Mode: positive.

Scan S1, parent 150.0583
(150.0583,13) C5H12NO2S+ (precursor); (134.0352,4); (133.0316,69) C5H9O2S+ (loss of NH3); (128.0189,2); (105.0565,5); (104.0527,100) C4H10NS+ (loss of CH2O2); (102.0549,27) C4H8NO2+ (loss of CH4S); (87.0263,10) C4H7S+ (loss of CH5NO2); (85.0284,2) C4H5O2+ (loss of CH7NS); (84.0444,2) C4H6NO+ (loss of CH6OS); (74.0602,7) C3H8NO+ (loss of C2H4OS); (74.0238,4) C2H4NO2+ (loss of C3H8S); (61.0110,29) C2H5S+ (loss of C3H7NO2); (57.0533,3); (56.0499,83) C3H6N+ (loss of C2H6O2S).
Call: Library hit: Methionine; C5H11NO2S; [M+H]+; CSCCC(N)C(=O)O. No standard was run, so an isomer is possible. Eluted at 0.4 min.

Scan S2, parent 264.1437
(264.1437,4) C11H22NO6+ (precursor); (247.1366,10); (246.1334,77) C11H20NO5+ (loss of H2O); (229.1265,5); (228.1230,36) C11H18NO4+ (loss of 2 H2O); (219.1427,3); (218.1387,25) C10H20NO4+ (loss of CH2O2); (210.1121,3) C11H16NO3+ (loss of 3 H2O); (201.1314,12); (200.1280,100) C10H18NO3+ (loss of CH2O2 + H2O); (190.0709,3) C7H12NO5+ (loss of C4H10O); (182.1175,14) C10H16NO2+ (loss of CH6O4); (166.0724,4); (164.1071,3) C10H14NO+; (144.1018,4) C7H14NO2+; (132.1019,7) C6H14NO2+; (131.0576,14); (128.1070,4) C7H14NO+; (126.0549,2) C6H8NO2+; (122.0711,2); (115.0388,3); (114.0549,3) C5H8NO2+; (98.0964,6) C6H12N+; (97.0284,2) C5H5O2+; (88.0394,5) C3H6NO2+; (87.0315,4); (86.0965,26) C5H12N+; (85.0285,3) C4H5O2+.
Call: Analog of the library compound (CC(C)CC(NC(C=O)C(O)C(O)C(O)CO)C(=O)O); mass difference -30.0106, -CH2O. Formula C11H21NO6, [M+H]+. Treat the relationship as a lead only. Eluted at 0.4 min.

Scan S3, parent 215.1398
(215.1387,22) C10H19N2O3+ (precursor); (206.0701,4); (198.1125,19); (198.0762,6); (197.0926,3); (189.0434,3); (180.0662,3); (170.0817,2) C8H12NO3+ (loss of C2H7N); (169.1337,3); (152.0703,4); (149.9609,3); (146.9613,6); (129.1020,3); (128.9507,10); (118.0865,3); (117.0741,6); (116.0706,100) C5H10NO2+ (loss of C5H9NO); (86.0965,4) C5H12N+; (84.9597,8); (84.0809,5) C5H10N+; (72.0811,50) C4H10N+; (71.0688,4); (70.0654,73) C4H8N+; (55.0547,3) C4H7+.
Call: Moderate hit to Valylproline, CC(C)C(N)C(=O)N1CCCC1C(=O)O; C10H18N2O3 as [M+H]+. The formula is firmer than the structure. Eluted at 0.4 min.

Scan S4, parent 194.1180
(194.1179,100) C11H16NO2+ (precursor); (177.0547,15); (176.0711,1); (175.1190,1); (171.0264,3); (170.9971,1); (170.9732,5); (153.0548,3); (149.0600,4) C9H9O2+ (loss of C2H7N); (145.0283,7); (142.9782,1); (141.9707,3); (138.0661,6); (137.0457,4); (136.0475,3); (135.0441,53) C8H7O2+ (loss of C3H9N); (133.0858,2); (129.1021,2); (107.9598,1); (107.0492,3) C7H7O+ (loss of C4H9NO); (89.0598,8); (86.0966,6) C5H12N+; (84.0809,4) C5H10N+; (84.0446,1); (81.0337,3) C5H5O+; (72.0811,3) C4H10N+; (70.0655,3) C4H8N+; (58.0656,17) C3H8N+.
Call: The ion is C11H16NO2+. Eluted at 0.4 min.
Possible structures for C11H16NO2 [M]+ (probability): (4-carboxyphenyl)methyl-trimethylazanium, C[N+](C)(C)Cc1ccc(C(=O)O)cc1: 0.15; none of these: 0.85

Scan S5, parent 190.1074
(190.1083,4) C8H16NO4+ (precursor); (172.0972,4); (149.9615,6); (148.9771,3); (146.9614,14); (145.1056,9); (144.1384,5); (144.1019,100) C7H14NO2+ (loss of CH2O2); (128.9508,26); (123.9452,4); (120.0808,2); (113.9636,3); (112.0755,4); (105.9630,3); (105.9348,6); (98.0965,9) C6H12N+ (loss of C2H4O4); (88.9685,3); (88.0394,16) C3H6NO2+; (86.0966,21) C5H12N+; (84.0809,4) C5H10N+; (76.0396,2); (72.0811,17) C4H10N+; (60.0448,3); (55.9349,2).
Call: The ion is C8H16NO4+. Eluted at 0.5 min.

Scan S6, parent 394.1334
(376.1240,15) C15H22NO10+ (loss of H2O); (358.1128,17) C15H20NO9+ (loss of 2 H2O); (316.1033,9) C13H18NO8+ (loss of C2H6O3); (256.0812,7) C11H14NO6+; (238.0710,18); (220.0609,7); (196.0605,26) C9H10NO4+; (189.0950,14); (188.0916,100) C8H14NO4+; (182.0445,9) C8H8NO4+; (180.0367,6); (179.0338,65) C9H7O4+; (178.0499,26) C9H8NO3+; (170.0811,40) C8H12NO3+; (152.0706,10) C8H10NO2+; (151.0389,24) C8H7O3+; (150.0551,15) C8H8NO2+; (146.0811,9) C6H12NO3+; (140.0685,10); (134.0597,8) C8H8NO+; (128.0705,25) C6H10NO2+; (110.0600,9) C6H8NO+; (86.0964,9) C5H12N+; (85.0284,6) C4H5O2+; (84.0807,7) C5H10N+; (84.0444,9) C4H6NO+; (81.0336,6) C5H5O+; (60.0448,13) C2H6NO+.
Call: Ion C15H24NO11+, likely [M+H]+ of C15H23NO11; structure open. Eluted at 0.5 min.
Possible structures for C15H23NO11 [M+H]+ (probability): CC(=O)NC1C(O)CC(O)(C(=O)O)OC1C(OC(C)=O)C(O)COC(C)=O: 0.30; CC(=O)NC1C(O)CC(O)(C(=O)O)OC1C(O)C(COC(C)=O)OC(C)=O: 0.11; CC(=O)NC(C(O)CC(=O)C(=O)O)C(O)C(OC(C)=O)C(O)COC(C)=O: 0.10; CC(=O)OC1CC(O)(C(=O)O)OC(C(O)C(O)CO)C1N(C(C)=O)C(C)=O: 0.03; none of these: 0.46

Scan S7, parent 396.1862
(378.1754,17) C16H28NO9+ (loss of H2O); (332.1700,10) C15H26NO7+ (loss of CH2O2 + H2O); (263.0885,4); (247.1363,15); (246.1333,100) C11H20NO5+; (228.1230,16) C11H18NO4+; (218.1394,13) C10H20NO4+; (210.1119,3); (201.1310,3); (200.1278,43) C10H18NO3+; (180.0369,3); (151.0391,9) C8H7O3+; (136.0757,12) C8H10NO+; (132.1018,2); (128.0705,3); (116.0706,3); (115.0389,3); (97.0282,3); (88.0393,4); (86.0965,12) C5H12N+; (85.0284,3); (84.0809,9) C5H10N+; (84.0443,3); (74.0605,3); (73.0285,13) C3H5O2+; (72.0808,7) C4H10N+; (70.0653,4); (57.0340,3).
Call: Tentative composition C16H30NO10+. Eluted at 0.5 min.

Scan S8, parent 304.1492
(287.1375,17); (253.8804,3); (221.0560,3); (200.1388,11) C9H18N3O2+; (188.0539,16); (185.1282,8) C9H17N2O2+; (171.1129,17) C8H15N2O2+; (159.0764,3); (157.1334,26) C8H17N2O+; (147.1126,6) C6H15N2O2+; (144.1212,9); (144.1016,3); (143.1178,100) C7H15N2O+; (141.0657,6) C6H9N2O2+; (136.0754,2); (133.0606,8) C4H9N2O3+; (130.0860,9) C6H12NO2+; (129.1021,9) C6H13N2O+; (118.0861,8) C5H12NO2+; (116.0707,3); (110.0710,3); (87.0997,3); (86.0965,87) C5H12N+; (84.0809,23) C5H10N+; (84.0444,3); (75.0554,3); (72.0810,17) C4H10N+; (70.0654,12) C4H8N+.
Call: Ion C12H22N3O6+, likely [M+H]+ of C12H21N3O6; structure open. Eluted at 0.5 min.
Possible structures for C12H21N3O6 [M+H]+ (probability): Gly-Ile-Asp, CCC(C)C(NC(=O)CN)C(=O)NC(CC(=O)O)C(=O)O: 0.10; Gly-Leu-Asp, CC(C)CC(NC(=O)CN)C(=O)NC(CC(=O)O)C(=O)O: 0.06; none of these: 0.84

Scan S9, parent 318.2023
(235.9642,5); (213.1598,14) C11H21N2O2+; (201.1231,5) C9H17N2O3+; (201.0866,6) C8H13N2O4+; (199.1437,8) C10H19N2O2+; (197.1277,2); (186.1683,5); (185.1647,37) C10H21N2O+; (185.1288,6) C9H17N2O2+; (173.0920,8) C7H13N2O3+; (171.1490,19) C9H19N2O+; (158.1176,4); (157.1336,18) C8H17N2O+; (155.0813,2); (148.0603,8) C5H10NO4+; (147.0761,7) C5H11N2O3+; (143.1179,18) C7H15N2O+; (130.0861,6) C6H12NO2+; (130.0497,6) C5H8NO3+; (129.1018,4) C6H13N2O+; (116.0705,6) C5H10NO2+; (102.0547,9) C4H8NO2+; (87.0998,5); (86.0965,100) C5H12N+; (84.0808,10) C5H10N+; (84.0444,9) C4H6NO+; (72.0811,62) C4H10N+; (70.0654,7) C4H8N+.
Call: Ion C14H28N3O5+, likely [M+H]+ of C14H27N3O5; structure open. Eluted at 0.5 min.

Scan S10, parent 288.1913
(237.9081,4); (213.1596,4) C11H21N2O2+ (loss of C2H5NO2); (200.1474,2); (199.1441,21) C10H19N2O2+ (loss of C3H7NO2); (189.1229,9) C8H17N2O3+ (loss of C5H9NO); (185.1647,10) C10H21N2O+; (173.0435,2); (172.1536,4); (171.1491,52) C9H19N2O+; (147.1131,3); (130.0973,2); (130.0862,4) C6H12NO2+; (129.1021,6) C6H13N2O+; (127.0389,6) C6H7O3+; (116.0705,5) C5H10NO2+; (99.0442,4); (90.9766,3); (87.9770,2); (86.0965,29) C5H12N+; (85.0285,8) C4H5O2+; (84.0809,11) C5H10N+; (84.0445,6) C4H6NO+; (73.0844,4); (72.0810,100) C4H10N+; (70.0654,8) C4H8N+.
Call: Ion C13H26N3O4+, likely [M+H]+ of C13H25N3O4; structure open. Eluted at 0.5 min.
Possible structures for C13H25N3O4 [M+H]+ (probability): Val-Val-Ala, CC(NC(=O)C(NC(=O)C(N)C(C)C)C(C)C)C(=O)O: 0.27; Val-Ala-Val, CC(NC(=O)C(N)C(C)C)C(=O)NC(C(=O)O)C(C)C: 0.07; none of these: 0.66

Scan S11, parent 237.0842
(237.0836,100) C9H14N2NaO4+ (precursor); (222.0739,2); (220.0605,7); (213.9230,14); (202.0491,4); (195.1115,6); (192.1018,13); (192.0652,13); (177.0535,6); (174.0551,16); (158.1164,4); (150.0542,2) C8H8NO2+ (loss of CH6NNaO2); (149.0593,5) C9H9O2+ (loss of H5N2NaO2); (147.1126,2); (146.0602,9) C9H8NO+ (loss of H6NNaO3); (140.0316,24) C4H7NNaO3+ (loss of C5H7NO); (138.0524,4) C5H9NNaO2+ (loss of C4H5NO2); (136.0753,8) C8H10NO+; (129.1017,7) C6H13N2O+; (120.0805,2) C8H10N+; (94.0648,4) C6H8N+; (87.0442,2) C4H7O2+; (86.0964,12) C5H12N+; (84.0806,7) C5H10N+; (84.0443,2) C4H6NO+; (72.0810,8) C4H10N+; (70.0655,9) C4H8N+; (58.0654,5) C3H8N+.
Call: Ion C9H14N2NaO4+, likely [M+Na]+ of C9H14N2O4; structure open. Likely class: Carboxylic acids and derivatives. Eluted at 0.5 min.
Possible structures for C9H14N2O4 [M+Na]+ (probability): NC(=O)CCC(=O)N1CCCC1C(=O)O (in silico): 0.09; 1-(2-acetamidoacetyl)pyrrolidine-2-carboxylic acid, CC(=O)NCC(=O)N1CCCC1C(=O)O: 0.06; none of these: 0.85

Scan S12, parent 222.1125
(222.1126,100) C12H16NO3+ (precursor); (199.9960,5); (179.1257,3); (178.1224,45) C11H16NO+ (loss of CO2); (176.9805,2); (176.0897,2); (176.0347,2); (175.0865,16); (163.0391,20) C9H7O3+ (loss of C3H9N); (162.0550,7) C9H8NO2+ (loss of C3H8O); (158.0597,5) C10H8NO+ (loss of C2H8O2); (149.0230,2); (135.0441,12) C8H7O2+ (loss of C4H9NO); (129.1021,5); (120.0524,5); (119.0492,53) C8H7O+; (119.0162,2); (110.0719,2); (91.0542,14) C7H7+; (90.9766,6); (87.0440,7) C4H7O2+; (86.0965,10) C5H12N+; (84.0809,9) C5H10N+; (73.0286,2) C3H5O2+; (72.0810,5) C4H10N+; (70.0654,5) C4H8N+; (59.0734,7); (58.0656,48) C3H8N+.
Call: The ion is C12H16NO3+. Eluted at 0.5 min.
Possible structures for C12H16NO3 [M]+ (probability): C[N+](C)(C)CC(=O)c1ccc(C(=O)O)cc1 (in silico): 0.09; C[N+](C)(C)C(C(=O)O)C(=O)c1ccccc1 (in silico): 0.07; none of these: 0.84

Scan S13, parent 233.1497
(233.1488,19) C10H21N2O4+ (precursor); (216.1230,2); (215.1393,6) C10H19N2O3+ (loss of H2O); (210.9513,5); (188.1472,4); (188.0734,9); (187.1440,30) C9H19N2O2+ (loss of CH2O2); (178.0166,12); (176.9379,2); (137.0594,6) C8H9O2+ (loss of C2H12N2O2); (134.0810,11) C5H12NO3+ (loss of C5H9NO); (132.1019,32) C6H14NO2+; (132.0113,37); (120.0808,2); (116.0704,4) C5H10NO2+; (112.0870,7); (101.0709,4) C4H9N2O+; (88.0216,3); (86.0965,27) C5H12N+; (84.9598,8); (84.0809,8) C5H10N+; (84.0444,5) C4H6NO+; (75.0635,4); (74.0603,100) C3H8NO+; (72.0811,15) C4H10N+; (70.0655,17) C4H8N+; (58.0656,4) C3H8N+; (56.0500,8) C3H6N+.
Call: Ion C10H21N2O4+, likely [M+H]+ of C10H20N2O4; structure open. Eluted at 0.6 min.

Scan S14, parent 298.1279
(281.1198,13); (280.1173,100) C14H18NO5+ (loss of H2O); (263.1097,13); (262.1070,61) C14H16NO4+ (loss of 2 H2O); (253.1275,3); (252.1232,12) C13H18NO4+ (loss of CH2O2); (235.1155,14); (234.1124,83) C13H16NO3+ (loss of CH2O2 + H2O); (216.1024,14) C13H14NO2+ (loss of CH6O4); (198.0915,9) C13H12NO+; (178.0863,5) C10H12NO2+; (174.0914,3); (166.0857,14) C9H12NO2+; (156.0807,9) C11H10N+; (152.0568,9); (144.0804,9) C10H10N+; (132.0807,20) C9H10N+; (131.0576,18); (131.0489,4); (130.0650,10) C9H8N+; (120.0808,44) C8H10N+; (108.0443,5) C6H6NO+; (91.0541,12) C7H7+; (87.0315,7); (86.0965,3); (84.0807,9) C5H10N+; (72.0810,6) C4H10N+; (70.0653,7) C4H8N+.
Call: Ion C14H20NO6+, likely [M+H]+ of C14H19NO6; structure open. Likely class: Carboxylic acids and derivatives. Eluted at 0.6 min.
Possible structures for C14H19NO6 [M+H]+ (probability): O=C(O)C(Cc1ccccc1)NCC1(O)OCC(O)C1O: 0.24; O=C(O)C(Cc1ccccc1)NCC(=O)C(O)C(O)CO: 0.19; none of these: 0.57

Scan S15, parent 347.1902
(243.1338,3); (228.1352,4) C10H18N3O3+; (213.1598,11) C11H21N2O2+; (210.0500,3); (201.1232,19) C9H17N2O3+; (200.1392,36) C9H18N3O2+; (187.1439,10) C9H19N2O2+; (186.1128,7) C9H16NO3+; (185.1646,25) C10H21N2O+; (183.1129,14) C9H15N2O2+; (173.1284,44) C8H17N2O2+; (155.1182,4) C8H15N2O+; (148.0602,14) C5H10NO4+; (141.1023,3); (129.1024,4); (128.1071,3); (120.0656,3); (116.0707,4); (110.0708,3); (102.0540,3); (88.0393,3); (87.0998,4); (87.0552,8) C3H7N2O+; (86.0964,100) C5H12N+; (84.0807,8) C5H10N+; (84.0444,4) C4H6NO+; (72.0811,25) C4H10N+; (70.0653,4) C4H8N+.
Call: Ion C14H27N4O6+, likely [M+H]+ of C14H26N4O6; structure open. Likely class: Polypeptides. Eluted at 0.6 min.

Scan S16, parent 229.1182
(229.1192,3) C10H17N2O4+ (precursor); (213.0953,13); (212.0917,100) C10H14NO4+ (loss of NH3); (184.0968,34) C9H14NO3+ (loss of CH3NO); (181.9516,2); (172.0062,4); (163.9403,5); (146.0925,8); (128.9506,2); (122.0598,3); (116.0706,15) C5H10NO2+; (114.0550,10) C5H8NO2+; (102.0914,4) C5H12NO+; (87.0441,3); (86.0965,11) C5H12N+; (86.0601,6) C4H8NO+; (84.0810,7) C5H10N+; (72.0810,6) C4H10N+; (70.0654,14) C4H8N+.
Call: Ion C10H17N2O4+, likely [M+H]+ of C10H16N2O4; structure open. Likely class: Carboxylic acids and derivatives. Eluted at 0.6 min.
Possible structures for C10H16N2O4 [M+H]+ (probability): NC(=O)CCCC(=O)N1CCCC1C(=O)O (in silico): 0.22; CC(CC(N)=O)C(=O)N1CCCC1C(=O)O: 0.04; none of these: 0.74

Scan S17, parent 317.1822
(228.1338,7) C10H18N3O3+ (loss of C3H7NO2); (215.1393,7) C10H19N2O3+; (213.1594,12) C11H21N2O2+; (201.1424,4); (201.1232,10) C9H17N2O3+; (200.1392,30) C9H18N3O2+; (197.1290,7) C10H17N2O2+; (186.0874,10) C7H12N3O3+; (185.1647,27) C10H21N2O+; (183.1132,9) C9H15N2O2+; (171.1132,10) C8H15N2O2+; (169.0608,11) C7H9N2O3+; (155.1176,7) C8H15N2O+; (149.0595,4) C9H9O2+; (148.0603,18) C5H10NO4+; (143.1179,33) C7H15N2O+; (141.1020,5) C7H13N2O+; (130.0861,8) C6H12NO2+; (130.0500,7) C5H8NO3+; (129.0658,6) C5H9N2O2+; (116.0705,9) C5H10NO2+; (102.0550,4); (86.0965,100) C5H12N+; (84.0808,9) C5H10N+; (84.0446,6) C4H6NO+; (75.0556,14) C2H7N2O+; (72.0810,26) C4H10N+; (70.0654,16) C4H8N+.
Call: Ion C13H25N4O5+, likely [M+H]+ of C13H24N4O5; structure open. Eluted at 0.6 min.

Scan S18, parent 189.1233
(189.1230,4) C8H17N2O3+ (precursor); (166.9804,3); (144.1216,7); (143.1179,79) C7H15N2O+ (loss of CH2O2); (133.1050,4); (132.1019,55) C6H14NO2+ (loss of C2H3NO); (121.9660,4); (100.0757,5) C5H10NO+ (loss of C3H7NO2); (87.0998,6); (86.0965,100) C5H12N+; (84.0808,3); (75.0555,21) C2H7N2O+; (69.0702,4) C5H9+.
Call: Ion C8H17N2O3+, likely [M+H]+ of C8H16N2O3; structure open. Likely class: Carboxylic acids and derivatives. Eluted at 0.6 min.
Possible structures for C8H16N2O3 [M+H]+ (probability): Gly-Ile, CCC(C)C(NC(=O)CN)C(=O)O: 0.14; Gly-Leu, CC(C)CC(NC(=O)CN)C(=O)O: 0.07; none of these: 0.79

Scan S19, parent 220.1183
(220.1179,39) C9H18NO5+ (precursor); (203.1109,3); (202.1434,4); (202.1072,33) C9H16NO4+ (loss of H2O); (184.0967,23) C9H14NO3+ (loss of 2 H2O); (175.0865,15); (174.1126,3) C8H16NO3+ (loss of CH2O2); (173.1284,8); (166.0862,3) C9H12NO2+ (loss of 3 H2O); (158.0597,5); (146.0809,3); (142.0860,6) C7H12NO2+ (loss of C2H6O3); (132.1018,16); (124.0756,10) C7H10NO+ (loss of C2H8O4); (116.0341,15) C4H6NO3+; (103.0751,6) C5H11O2+; (98.0237,8) C4H4NO2+; (95.0489,4) C6H7O+; (91.0583,3); (90.9766,15); (90.0550,100) C3H8NO2+; (86.0965,17) C5H12N+; (85.0649,7) C5H9O+; (72.0446,7) C3H6NO+; (69.0702,4) C5H9+; (60.0448,17); (59.0496,4) C3H7O+; (57.0704,3) C4H9+.
Call: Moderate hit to pantothenic acid, CC(C)(CO)C(O)C(=O)NCCC(=O)O; C9H17NO5 as [M+H]+. The formula is firmer than the structure. Eluted at 0.6 min.

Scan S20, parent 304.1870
(286.1755,8) C13H24N3O4+ (loss of H2O); (253.8810,7); (215.1392,33) C10H19N2O3+ (loss of C3H7NO2); (201.0868,3); (191.1019,9) C7H15N2O4+; (188.1472,4); (187.1440,97) C9H19N2O2+; (185.1283,16) C9H17N2O2+; (158.1368,7); (157.1335,58) C8H17N2O+; (147.1127,8) C6H15N2O2+; (143.1178,9) C7H15N2O+; (142.1224,8) C8H16NO+; (136.0757,3); (129.1021,4) C6H13N2O+; (127.0498,3); (120.0655,11) C4H10NO3+; (116.0704,5) C5H10NO2+; (101.0710,14) C4H9N2O+; (90.9764,4); (87.0998,4); (86.0965,100) C5H12N+; (84.0810,17) C5H10N+; (84.0447,5) C4H6NO+; (74.0604,16) C3H8NO+; (72.0810,7) C4H10N+; (70.0655,12) C4H8N+; (56.0500,4).
Call: Ion C13H26N3O5+, likely [M+H]+ of C13H25N3O5; structure open. Eluted at 0.6 min.
Possible structures for C13H25N3O5 [M+H]+ (probability): Leu-Ala-Thr, CC(C)CC(N)C(=O)NC(C)C(=O)NC(C(=O)O)C(C)O: 0.11; none of these: 0.89

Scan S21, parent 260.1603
(244.1370,2); (243.1532,4); (243.1326,28) C11H19N2O4+ (loss of NH3); (242.1497,39) C11H20N3O3+ (loss of H2O); (237.9073,11); (214.1075,6) C10H16NO4+ (loss of CH6N2); (198.1322,3); (197.1283,48) C10H17N2O2+ (loss of CH5NO2); (196.1438,7) C10H18N3O+ (loss of CH2O2 + H2O); (171.1127,25) C8H15N2O2+ (loss of C3H7NO2); (147.0767,3); (144.1213,7); (143.1178,97) C7H15N2O+; (132.1018,33) C6H14NO2+; (130.0498,5) C5H8NO3+; (129.1023,3); (129.0656,10) C5H9N2O2+; (123.0438,3); (102.0550,2); (101.0707,6) C4H9N2O+; (96.0442,5) C5H6NO+; (86.0965,100) C5H12N+; (84.0808,7) C5H10N+; (84.0444,31) C4H6NO+; (83.0605,20) C4H7N2+; (72.0810,6) C4H10N+; (70.0654,5) C4H8N+; (57.0703,5) C4H9+.
Call: Ion C11H22N3O4+, likely [M+H]+ of C11H21N3O4; structure open. Eluted at 0.6 min.
Possible structures for C11H21N3O4 [M+H]+ (probability): Gln-Ile, CCC(C)C(NC(=O)C(N)CCC(N)=O)C(=O)O: 0.13; Gln-Leu, CC(C)CC(NC(=O)C(N)CCC(N)=O)C(=O)O: 0.04; none of these: 0.83

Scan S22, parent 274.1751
(256.0638,4); (250.9378,17); (232.9279,37); (214.9168,4); (212.0912,7); (204.9329,7); (203.1380,3); (186.9222,2); (185.1283,28) C9H17N2O2+ (loss of C3H7NO2); (171.0759,13) C7H11N2O3+; (159.0281,7); (158.9270,3); (158.1370,7); (158.1172,9) C8H16NO2+; (157.1335,93) C8H17N2O+; (153.0658,9); (130.0862,4); (130.0484,3); (129.1024,3); (116.0704,9) C5H10NO2+; (87.0998,3); (86.0965,100) C5H12N+; (84.9596,7); (84.0811,13) C5H10N+; (84.0447,3); (72.0810,15) C4H10N+; (70.0655,9) C4H8N+; (69.0702,2).
Call: Ion C12H24N3O4+, likely [M+H]+ of C12H23N3O4; structure open. Eluted at 0.6 min.
Possible structures for C12H23N3O4 [M+H]+ (probability): Leu-Ala-Ala, CC(C)CC(N)C(=O)NC(C)C(=O)NC(C)C(=O)O: 0.27; Ile-Ala-Ala, CCC(C)C(N)C(=O)NC(C)C(=O)NC(C)C(=O)O: 0.11; Ala-Ile-Ala, CCC(C)C(NC(=O)C(C)N)C(=O)NC(C)C(=O)O: 0.06; Ala-Leu-Ala, CC(C)CC(NC(=O)C(C)N)C(=O)NC(C)C(=O)O: 0.04; none of these: 0.52

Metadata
Sample origin: Mus musculus
Instrument: Q Exactive
Strain: C57BL/6N
Method: C18 UHPLC, Q Exactive, positive mode
Material: feces
Data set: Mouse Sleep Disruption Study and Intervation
Keywords: Sleep Disruption
